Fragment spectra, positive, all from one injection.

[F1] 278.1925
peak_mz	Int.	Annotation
105.0688	38.4	C8H9+ (loss of C12H15N)
117.0686	42.8	C9H9+ (loss of C11H15N)
178.0775	32.7	C14H10+•
179.0841	34.5	C14H11+ (loss of C6H13N)
191.0848	100.0	C15H11+ (loss of C5H13N)
203.0858	35.2
204.0924	33.8	C16H12+•
205.1007	58.2	C16H13+ (loss of C4H11N)
218.1088	72.4	C17H14+•
233.1327	54.0
Result: Ion formula C20H24N+; adduct and structure open. Class: Dibenzocycloheptenes. (p = 1.00). RT = 227 s

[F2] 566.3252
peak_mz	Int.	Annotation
86.0943	5.0
104.1060	40.8	C5H14NO+
125.0009	4.8
146.9807	13.6	C2H5NaO4P+
184.0726	100.0
185.0751	4.5
507.2469	53.5	C25H41NaO7P+ (loss of C3H9N)
508.2507	14.8
550.3341	3.0
566.3187	4.3	C28H50NNaO7P+ (precursor)
Result: Ion formula C28H50NNaO7P+; adduct and structure open. Class: Glycerophospholipids. (p = 1.00). RT = 401 s

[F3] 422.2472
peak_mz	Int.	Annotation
108.0778	4.1
130.0637	100.0	C9H8N+
131.0665	9.2
150.0901	3.3
168.1019	35.9	C9H14NO2+
169.1028	2.7
180.1000	30.2
181.1065	3.5
293.1863	6.5
Result: Ion C25H32N3O3+, likely [M+H]+ of C25H31N3O3; structure open. (p = 0.90). RT = 271 s

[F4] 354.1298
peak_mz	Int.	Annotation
196.0948	7.4
210.0365	100.0	C13H8NS+ (loss of C6H12N2O2)
211.0383	17.9
221.1066	51.1	C15H13N2+ (loss of C4H7NO2S)
222.1108	7.9
247.1224	11.1	C17H15N2+ (loss of C2H5NO2S)
253.0787	76.6	C15H13N2S+ (loss of C4H7NO2)
254.0823	14.0
279.0934	21.4	C17H15N2S+ (loss of C2H5NO2)
354.1255	28.9	C19H20N3O2S+ (precursor)
Result: Ion C19H20N3O2S+, likely [M+H]+ of C19H19N3O2S; structure open. Class: Benzothiazepines. (p = 1.00). RT = 135 s.
Ranked candidates for C19H19N3O2S [M+H]+: O=C(O)CN1CCN(C2=Nc3ccccc3Sc3ccccc32)CC1 (in silico): 21% | not listed: 79%

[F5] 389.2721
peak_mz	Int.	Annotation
145.1008	52.2	C11H13+
147.1160	100.0	C11H15+
197.1326	22.5
199.1474	41.9	C15H19+ (loss of C9H18O4)
211.1485	21.6
213.1638	36.8
307.2410	22.7	C23H31+ (loss of CH6O4)
325.2524	77.1	C23H33O+ (loss of CH2O2 + H2O)
335.2357	21.5	C24H31O+ (loss of 3 H2O)
353.2475	23.2	C24H33O2+ (loss of 2 H2O)
Result: Ion formula C24H37O4+; adduct and structure open. Class: Steroids and steroid derivatives. (p = 1.00). RT = 334 s

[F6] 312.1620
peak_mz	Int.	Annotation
131.0483	14.6	C9H7O+ (loss of C10H15NO2)
138.0893	6.0
141.0695	94.2	C11H9+ (loss of C8H13NO3)
142.0721	7.0
169.0644	100.0	C12H9O+ (loss of C7H13NO2)
170.0675	9.6
197.0589	31.0	C13H9O2+ (loss of C6H13NO)
199.0750	20.2	C13H11O2+ (loss of C6H11NO)
227.0691	34.2	C14H11O3+ (loss of C5H11N)
228.0729	8.2
Result: Ion formula C19H22NO3+; adduct and structure open. Class: Benzodioxoles. (p = 1.00). RT = 367 s

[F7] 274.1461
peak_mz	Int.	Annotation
115.0539	21.0	C9H7+ (loss of C7H13NO3)
123.0409	15.9
133.0640	21.5	C9H9O+ (loss of C7H11NO2)
143.0483	23.1	C10H7O+ (loss of C6H13NO2)
147.0436	25.3	C9H7O2+ (loss of C7H13NO)
152.1053	7.3	C9H14NO+ (loss of C7H6O2)
161.0568	34.9
171.0440	21.1	C11H7O2+ (loss of C5H13NO)
189.0539	100.0	C11H9O3+ (loss of C5H11N)
190.0606	11.5	C11H10O3+•
Result: Ion formula C16H20NO3+; adduct and structure open. (p = 1.00). RT = 196 s

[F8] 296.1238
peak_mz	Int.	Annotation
183.0291	7.7
209.0264	14.6
210.0376	100.0
211.0373	11.7
221.1060	16.9	C15H13N2+ (loss of C2H5NS)
227.0633	12.8	C13H11N2S+ (loss of C4H7N)
247.1172	8.3
253.0786	33.6	C15H13N2S+ (loss of C2H5N)
279.0928	6.8	C17H15N2S+ (loss of NH3)
296.1227	29.9	C17H18N3S+ (precursor)
Result: C17H17N3S, [M+H]+, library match (level 2). SMILES c1ccc2c(c1)N=C(N1CCNCC1)c1ccccc1S2. (Organoheterocyclic compounds / Benzothiazepines). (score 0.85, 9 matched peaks). RT = 136 s

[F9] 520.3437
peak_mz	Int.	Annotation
86.0952	2.3
104.1058	15.4	C5H14NO+
124.9988	5.6	C2H6O4P+
184.0726	100.0	C5H15NO4P+
185.0759	5.3
258.1096	2.4
337.2732	2.7
502.3282	3.6
520.3391	11.7	C26H51NO7P+ (precursor)
Result: Level 3: LPC 18:2 | C26H50NO7P | [M+H]+. RT = 397 s

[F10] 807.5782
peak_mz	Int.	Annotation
357.2774	6.8	C24H37O2+
413.2664	8.5	C26H37O4+
414.2690	2.4
415.2812	100.0
416.2842	24.6
417.2876	3.3
433.2925	12.3	C26H41O5+
434.2965	3.5
Result: Ion formula C48H80NaO8+; adduct and structure open. Class: Steroids and steroid derivatives. (p = 1.00). RT = 365 s

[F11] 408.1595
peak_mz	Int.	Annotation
206.0828	5.1
207.0886	4.9
235.0876	5.5
263.0810	100.0	C16H11N2O2+ (loss of C6H11NO3)
264.0848	12.8
281.0931	26.4	C19H11N3+•
282.0942	3.2
291.0772	4.2
309.0855	15.9	C17H13N2O4+ (loss of C5H9NO)
310.0898	2.5
Result: Ion C22H22N3O5+, likely [M+H]+ of C22H21N3O5; structure open. (p = 0.92). RT = 273 s.
Ranked candidates for C22H21N3O5 [M+H]+: CC(C)C(NC(=O)c1cc2c([nH]c3ccccc32)c(-c2ccc(CO)o2)n1)C(=O)O (in silico): 23% | not listed: 77%

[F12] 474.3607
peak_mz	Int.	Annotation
149.0948	18.9	C10H13O+
161.1319	24.9	C12H17+
255.2103	28.6	C19H27+
273.2207	100.0	C19H29O+
274.2236	20.6
385.3090	25.4	C26H41O2+ (loss of C3H7NO2)
396.3225	15.1	C27H42NO+ (loss of C2H6O3)
414.3353	87.7	C27H44NO2+ (loss of C2H4O2)
415.3394	26.9
474.3577	22.3	C29H48NO4+ (precursor)
Result: Ion formula C29H48NO4+; adduct and structure open. Class: Steroids and steroid derivatives. (p = 0.99). RT = 265 s

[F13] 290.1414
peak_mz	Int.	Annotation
91.0537	5.2	C7H7+ (loss of C9H13NO4)
105.0318	32.4
119.0480	8.6	C8H7O+ (loss of C8H13NO3)
122.0961	4.5	C8H12N+ (loss of C8H8O4)
124.1109	4.5	C8H14N+ (loss of C8H6O4)
150.0900	14.8	C9H12NO+ (loss of C7H8O3)
168.1016	100.0	C9H14NO2+ (*C1CC2CCC(C1C(=O)O)N2C)
169.1039	8.9
272.1289	3.3
290.1379	10.3	C16H20NO4+ (precursor)
Result: [M+H]+ of Benzoylecgonine (C16H19NO4); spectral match. CN1C2CCC1C(C(=O)O)C(OC(=O)c1ccccc1)C2. (Benzenoids / Benzene and substituted derivatives). RT = 51 s

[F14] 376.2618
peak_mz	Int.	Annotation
208.1442	8.1	C11H18N3O+ (loss of C10H16O2)
209.1283	29.9	C11H17N2O2+ (loss of C10H17NO)
218.1286	13.0	C12H16N3O+ (loss of C9H18O2)
275.1755	17.0
292.2013	36.5	C16H26N3O2+ (loss of C5H8O)
293.1873	22.0
302.1856	40.4	C17H24N3O2+ (loss of C4H10O)
303.1893	6.2
358.2484	4.0	C21H32N3O2+ (loss of H2O)
376.2588	100.0	C21H34N3O3+ (precursor)
Result: Ion formula C21H34N3O3+; adduct and structure open. Class: Benzene and substituted derivatives. (p = 0.94). RT = 317 s

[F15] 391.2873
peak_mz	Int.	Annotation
145.1011	20.8	C11H13+
147.1168	20.0	C11H15+
159.1163	18.3	C12H15+
199.1471	20.7	C15H19+ (loss of C9H20O4)
201.1638	32.4	C15H21+ (loss of C9H18O4)
213.1645	25.3
215.1788	100.0	C16H23+ (loss of C8H16O4)
309.2596	25.4
327.2669	48.8	C23H35O+ (loss of CH2O2 + H2O)
355.2632	27.3
Result: Putatively 12-Ketolithocholic acid (C24H38O4, [M+H]+): CC(CCC(=O)O)C1CCC2C3CCC4CC(O)CCC4(C)C3CC(=O)C12C. Class: Lipids and lipid-like molecules / Steroids and steroid derivatives. RT = 297 s

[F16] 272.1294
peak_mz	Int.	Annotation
115.0519	33.1
116.0572	8.6
120.0797	5.0
135.0407	18.5
136.0460	5.0
143.0475	21.3	C10H7O+ (loss of C6H11NO2)
144.0518	11.0
171.0451	10.5
201.0541	100.0	C12H9O3+ (*C(=O)C=CC=Cc1ccc2c(c1)OCO2)
202.0579	12.9
Result: C16H17NO3, seen as [M+H]+. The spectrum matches Piperyline, C(=CC=Cc1ccc2c(c1)OCO2)C(=O)N1CCCC1 (MSI level 2). (Benzodioxoles). RT = 271 s

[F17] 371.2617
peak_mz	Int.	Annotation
119.0842	22.6	C9H11+
145.1001	53.1	C11H13+
147.1158	100.0	C11H15+
159.1165	18.4	C12H15+
197.1329	21.6
199.1492	39.7
211.1465	32.3	C16H19+ (loss of C8H16O3)
213.1635	34.4	C16H21+ (loss of C8H14O3)
243.1378	18.1	C16H19O2+ (loss of C8H16O)
325.2551	72.3
Result: Ion formula C24H35O3+; adduct and structure open. Another ion of the same compound would help confirm this. (p = 0.94). RT = 334 s

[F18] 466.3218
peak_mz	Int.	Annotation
199.1461	26.6
209.1312	46.1	C16H17+
211.1462	32.5	C16H19+
213.1614	55.9
227.1422	53.3	C16H19O+
319.2396	61.9	C24H31+ (loss of C2H13NO6)
320.2433	23.3
337.2516	91.3	C24H33O+ (loss of C2H11NO5)
338.2590	28.8	C24H34O+•
412.2826	100.0	C26H38NO3+ (loss of 3 H2O)
Result: glycocholic acid, CC(CCC(=O)NCC(=O)O)C1CCC2C3C(O)CC4CC(O)CCC4(C)C3CC(O)C12C or a close isomer (C26H43NO6, [M+H]+). Class: Steroids and steroid derivatives. (p = 0.97). RT = 239 s.
Ranked candidates for C26H43NO6 [M+H]+: glycocholic acid, CC(CCC(=O)NCC(=O)O)C1CCC2C3C(O)CC4CC(O)CCC4(C)C3CC(O)C12C: 43% | not listed: 57%

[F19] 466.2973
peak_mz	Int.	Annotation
81.0710	5.6
121.0999	6.9	C9H13+
125.0921	5.9
135.1154	5.3	C10H15+
149.1310	5.7	C11H17+
155.0088	11.5	C3H8O5P+
175.0755	4.3	C11H11O2+
294.2807	8.4
325.2726	100.0	C20H37O3+ (loss of C2H8NO4P)
326.2796	27.2
Result: lysophosphatidylethanolamine; LPE 17:1; C22H44NO7P; [M+H]+. RT = 393 s

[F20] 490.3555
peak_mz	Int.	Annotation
255.2095	30.3	C19H27+
273.2209	54.8	C19H29O+
383.2925	30.2	C26H39O2+ (loss of C3H9NO3)
384.2972	10.2
412.3185	32.3	C27H42NO2+ (loss of C2H6O3)
413.3239	9.3
430.3308	100.0	C27H44NO3+ (loss of C2H4O2)
431.3331	27.9
472.3412	14.5	C29H46NO4+ (loss of H2O)
490.3524	41.9	C29H48NO5+ (precursor)
Result: Ion C29H48NO5+, likely [M+H]+ of C29H47NO5; structure open. Class: Steroids and steroid derivatives. (p = 0.94). RT = 266 s.
Ranked candidates for C29H47NO5 [M+H]+: CC(=O)OC1CC(CO)CNC12OC1CC3C4CCC5CC(O)CCC5(C)C4CCC3(C)C1C2C (in silico): 15% | CC(=O)OC1CCC2(C)C(CCC3C2CCC2(C)C3CC3OC4(NCC(CO)CC4O)C(C)C32)C1 (in silico): 3% | not listed: 82%

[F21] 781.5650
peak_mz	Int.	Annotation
309.2575	70.5	C23H33+
310.2621	15.7
337.2532	24.0
338.2554	6.6
355.2631	100.0	C24H35O2+
356.2665	23.6
373.2738	85.2
374.2772	23.2
391.2833	24.8	C24H39O4+
392.2906	8.8
Result: Ion formula C48H77O8+; adduct and structure open. Class: Steroids and steroid derivatives. (p = 1.00). RT = 328 s

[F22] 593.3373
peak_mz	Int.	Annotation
285.1587	2.6
343.1646	50.5	C19H23N2O4+
344.1716	100.0	C19H24N2O4+•
345.1772	36.8
346.1794	5.0
468.2478	15.1	C26H34N3O5+ (loss of C7H11NO)
469.2547	15.5
470.2633	40.1	C26H36N3O5+ (loss of C7H9NO)
471.2670	7.8
593.3317	22.4	C33H45N4O6+ (precursor)
Result: Ion C33H45N4O6+, likely [M+H]+ of C33H44N4O6; structure open. Class: Tetrapyrroles and derivatives. (p = 0.97). RT = 177 s.
Ranked candidates for C33H44N4O6 [M+H]+: Urobilinogen, CCC1=C(C)C(Cc2[nH]c(Cc3[nH]c(CC4NC(=O)C(C)=C4CC)c(C)c3CCC(=O)O)c(CCC(=O)O)c2C)NC1=O: 30% | CCC1=C(C)C(Cc2[nH]c(Cc3[nH]c(CC4NC(=O)C(CC)=C4C)c(C)c3CCC(=O)O)c(CCC(=O)O)c2C)NC1=O: 3% | CCC=C(C)C(Cc1[nH]c(C=C2N=C(CC3NC(=O)C(C)=C3CC)C(C)=C2CCC(=O)O)c(CCC(=O)O)c1C)NC=O: 3% | not listed: 64%

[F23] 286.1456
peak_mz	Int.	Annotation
115.0528	21.3	C9H7+ (loss of C8H13NO3)
135.0431	25.5	C8H7O2+ (loss of C9H13NO)
143.0482	24.2	C10H7O+ (loss of C7H13NO2)
144.0520	3.2
159.0438	5.8	C10H7O2+ (loss of C7H13NO)
171.0438	22.7	C11H7O2+ (loss of C6H13NO)
173.0585	9.8	C11H9O2+ (*C=CC=Cc1ccc2c(c1)OCO2)
201.0543	100.0	C12H9O3+ (*C(=O)C=CC=Cc1ccc2c(c1)OCO2)
202.0580	13.9
286.1437	8.4	C17H20NO3+ (precursor)
Result: [M+H]+ of Piperine (C17H19NO3); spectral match. O=C(C=CC=Cc1ccc2c(c1)OCO2)N1CCCCC1. (Alkaloids and derivatives). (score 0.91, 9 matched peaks). RT = 313 s

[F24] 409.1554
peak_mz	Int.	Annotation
165.0097	29.7	C9H6ClO+
170.0600	44.9	C11H8NO+
206.0367	100.0	C11H9ClNO+
208.0353	31.5	C7H11ClNO4+
208.0605	95.1
220.0526	72.9
238.0630	61.2
248.0476	34.0
260.0477	26.7
334.0841	51.7
Result: amlodipine, CCOC(=O)C1=C(COCCN)NC(C)=C(C(=O)OC)C1c1ccccc1Cl; C20H25ClN2O5, [M+H]+. No standard was run. (p = 0.97). RT = 219 s.
Ranked candidates for C20H25ClN2O5 [M+H]+: amlodipine, CCOC(=O)C1=C(COCCN)NC(C)=C(C(=O)OC)C1c1ccccc1Cl: 97% | not listed: 3%

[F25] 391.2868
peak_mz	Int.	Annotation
145.1003	58.1	C11H13+
149.1317	21.5	C11H17+
199.1476	29.8	C15H19+ (loss of C9H20O4)
201.1631	22.9	C15H21+ (loss of C9H18O4)
213.1640	26.0
215.1790	25.8	C16H23+ (loss of C8H16O4)
309.2572	100.0	C23H33+ (loss of CH6O4)
310.2607	21.4
337.2524	22.8	C24H33O+ (loss of 3 H2O)
355.2630	45.2	C24H35O2+ (loss of 2 H2O)
Result: [M+H]+, C24H38O4, C1C(O)CCC2(C)C1CCC1C2CC(=O)C2(C)C(C(C)CCC(=O)O)CCC12, 12-Ketolithocholic acid [level 2]. Class: Lipids and lipid-like molecules / Steroids and steroid derivatives. RT = 327 s

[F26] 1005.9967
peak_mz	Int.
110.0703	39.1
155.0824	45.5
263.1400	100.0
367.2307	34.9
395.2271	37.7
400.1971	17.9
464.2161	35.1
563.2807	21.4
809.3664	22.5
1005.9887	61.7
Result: Unknown. RT = 157 s

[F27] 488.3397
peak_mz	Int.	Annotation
161.1314	19.7	C12H17+
271.2040	76.5	C19H27O+
272.2076	15.4
381.2760	31.9	C26H37O2+ (loss of C3H9NO3)
410.3022	37.6	C27H40NO2+ (loss of C2H6O3)
411.3053	11.7
428.3133	100.0	C27H42NO3+ (loss of C2H4O2)
429.3174	28.3
470.3236	13.8	C29H44NO4+ (loss of H2O)
488.3351	32.2	C29H46NO5+ (precursor)
Result: Ion C29H46NO5+, likely [M+H]+ of C29H45NO5; structure open. Class: Steroids and steroid derivatives. (p = 0.97). RT = 252 s

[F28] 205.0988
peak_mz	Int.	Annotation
115.0533	27.5	C9H7+ (loss of C2H6N2O2)
117.0590	21.0
118.0642	100.0	C8H8N+ (*c1c[nH]c2ccccc12)
130.0645	22.1	C9H8N+ indolylmethyl (quinolinium)
132.0809	17.9	C9H10N+ (*Cc1c[nH]c2ccccc12)
142.0650	22.1	C10H8N+ (loss of CH5NO2)
143.0727	51.1	C10H9N+•
144.0779	36.3
146.0593	58.6	C9H8NO+ (loss of C2H5NO)
159.0912	18.6	C10H11N2+ tryptophan immonium
Result: [M+H]+ of Tryptophan (C11H12N2O2); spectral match. c1ccc2c(CC(N)C(=O)O)c[nH]c2c1. Class: Organoheterocyclic compounds / Indoles and derivatives. RT = 35 s

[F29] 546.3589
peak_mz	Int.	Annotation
110.0698	28.2	C5H8N3+ histidine immonium
156.0764	100.0	C6H10N3O2+ (*NC(Cc1c[nH]cn1)C(=O)O)
337.2489	12.4
492.3227	41.0
493.3265	17.2
510.3330	34.8
511.3371	10.8
528.3425	26.8	C30H46N3O5+ (loss of H2O)
529.3420	9.4
546.3533	63.3	C30H48N3O6+ (precursor)
Result: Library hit: His-CA; C30H47N3O6; [M+H]+; CC(CCC(=O)NC(Cc1c[nH]cn1)C(=O)O)C1CCC2C3C(O)CC4CC(O)CCC4(C)C3CC(O)C12C. RT = 190 s

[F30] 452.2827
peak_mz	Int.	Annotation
109.1013	3.9
121.1002	6.3	C9H13+
135.1208	5.2
139.1121	3.5
155.0090	4.0
165.0915	3.1
280.2635	14.1	C18H34NO+ (loss of C3H9O6P)
281.2731	3.2
311.2574	100.0	C19H35O3+ (loss of C2H8NO4P)
312.2578	14.7
Result: lysophosphatidylethanolamine; LPE 16:1; C21H42NO7P; [M+H]+. RT = 370 s

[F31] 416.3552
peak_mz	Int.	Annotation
147.1159	3.9	C11H15+
161.1312	24.5	C12H17+
162.1358	2.8
255.2101	18.0	C19H27+ (loss of C8H19NO2)
256.2141	3.1
273.2208	23.4	C19H29O+ (loss of C8H17NO)
274.2236	4.7
398.3409	18.8	C27H44NO+ (loss of H2O)
399.3430	5.4
416.3513	100.0	C27H46NO2+ (precursor)
Result: C27H45NO2, [M+H]+: Tomatidine or an isomer (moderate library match). CC1CCC2(NC1)OC1CC3C4CCC5CC(O)CCC5(C)C4CCC3(C)C1C2C. Compound class: Lipids and lipid-like molecules > Steroids and steroid derivatives. RT = 268 s

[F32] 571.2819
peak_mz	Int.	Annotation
107.0827	2.8
135.0426	4.3	C8H7O2+
147.1183	2.9
173.0624	2.3
201.0546	53.6	C12H9O3+
202.0610	5.5
286.1438	100.0	C17H20NO3+
287.1460	20.8
288.0757	2.5
348.1631	2.3
Result: Ion formula C34H39N2O6+; adduct and structure open. Class: Benzodioxoles. (p = 1.00). RT = 315 s

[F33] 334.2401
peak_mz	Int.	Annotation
86.0954	12.8	C5H12N+
112.0756	4.3	C6H10NO+
123.0431	30.1	C7H7O2+
124.0439	3.1
137.0602	1.8
140.1091	1.8
149.0587	1.7	C9H9O2+ (loss of C11H23NO)
163.0722	2.5
224.2026	4.3
334.2375	100.0	C20H32NO3+ (precursor)
Result: Ion C20H32NO3+, likely [M+H]+ of C20H31NO3; structure open. Class: Piperidines. (p = 0.99). RT = 333 s.
Ranked candidates for C20H31NO3 [M+H]+: O=C(CCCCCCCCc1ccc(O)c(O)c1)N1CCCCC1 (in silico): 23% | not listed: 77%

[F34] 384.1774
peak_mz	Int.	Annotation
158.1176	4.0	C8H16NO2+
210.0368	9.9	C13H8NS+ (*C1=Nc2ccccc2Sc2ccccc21)
221.1070	27.1	C15H13N2+ (loss of C6H13NO2S)
222.1107	4.2
247.1241	5.3	C14H19N2S+ (loss of C7H7NO2)
253.0791	100.0	C15H13N2S+ (loss of C6H13NO2)
254.0785	13.8
279.0981	26.6	C16H13N3O2+•
280.0981	3.5
384.1735	7.6	C21H26N3O2S+ (precursor)
Result: C21H25N3O2S, seen as [M+H]+. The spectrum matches Quetiapine, OCCOCCN1CCN(C2=Nc3ccccc3Sc3ccccc32)CC1 (MSI level 2). Belongs to Organoheterocyclic compounds > Benzothiazepines. RT = 155 s

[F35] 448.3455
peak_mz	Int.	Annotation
128.0709	4.5	C6H10NO2+
156.1012	6.8	C8H14NO2+
161.1314	19.8	C12H17+
255.2109	17.5
273.2216	44.0
274.2254	8.7
383.2940	7.9	C26H39O2+ (loss of CH7NO2)
430.3309	100.0	C27H44NO3+ (loss of H2O)
431.3340	26.3
432.3366	5.5
Result: Ion formula C27H46NO4+; adduct and structure open. Class: Steroids and steroid derivatives. (p = 1.00). RT = 168 s

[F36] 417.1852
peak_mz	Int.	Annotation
107.0481	53.3	C7H7O+
108.0506	5.0
130.0646	23.4	C9H8N+
146.0596	13.5	C9H8NO+
188.0704	100.0	C11H10NO2+
189.0755	11.7
234.0912	17.1	C16H12NO+ (loss of C9H13NO3)
248.1083	5.7
294.1144	33.3	C21H14N2+•
295.1176	6.1
Result: Ion C25H25N2O4+, likely [M+H]+ of C25H24N2O4; structure open. (p = 0.99). RT = 143 s

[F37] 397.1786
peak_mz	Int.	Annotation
115.9573	5.7
118.0634	23.1
130.0638	6.1	C9H8N+
133.9693	8.0
144.0797	6.1	C10H10N+
164.0710	17.5
190.0859	100.0	C11H12NO2+
191.0887	10.7
351.1695	85.9	C21H23N2O3+ (loss of CH2O2)
352.1695	16.2
Result: Benazeprilat, O=C(O)CN1C(=O)C(NC(CCc2ccccc2)C(=O)O)CCc2ccccc21 or a close isomer (C22H24N2O5, [M+H]+). Class: Carboxylic acids and derivatives. (p = 0.98). RT = 101 s.
Ranked candidates for C22H24N2O5 [M+H]+: Benazeprilat, O=C(O)CN1C(=O)C(NC(CCc2ccccc2)C(=O)O)CCc2ccccc21: 49% | not listed: 51%

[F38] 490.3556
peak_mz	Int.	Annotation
135.0796	22.1	C9H11O+
147.0800	13.2	C10H11O+
161.1306	27.2
255.2102	33.0	C19H27+
273.2200	100.0	C19H29O+
274.2233	25.0
383.2937	13.9	C26H39O2+ (loss of C3H9NO3)
395.2911	13.1	C27H39O2+ (loss of C2H9NO3)
412.3192	32.6	C27H42NO2+ (loss of C2H6O3)
443.3123	24.7	C28H43O4+ (loss of CH5NO)
Result: Ion C29H48NO5+, likely [M+H]+ of C29H47NO5; structure open. Class: Steroids and steroid derivatives. (p = 0.94). RT = 210 s.
Ranked candidates for C29H47NO5 [M+H]+: CC(=O)OC1CC(CO)CNC12OC1CC3C4CCC5CC(O)CCC5(C)C4CCC3(C)C1C2C (in silico): 10% | not listed: 90%

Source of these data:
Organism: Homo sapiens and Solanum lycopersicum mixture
Acquired on: maXis
Study design: Benchmark dataset of defined mixtures of four extracts (NIST human serum, two human fecal samples, tomato seedling) at different ratios, run in triplicate. Three chromatographic conditions were run on a qTOF to test ordination methods.
Extract: 70/30 methanol/water, SPE Oasis HLB
Material: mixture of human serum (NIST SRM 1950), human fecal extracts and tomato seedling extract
Serum percent: 50
Project: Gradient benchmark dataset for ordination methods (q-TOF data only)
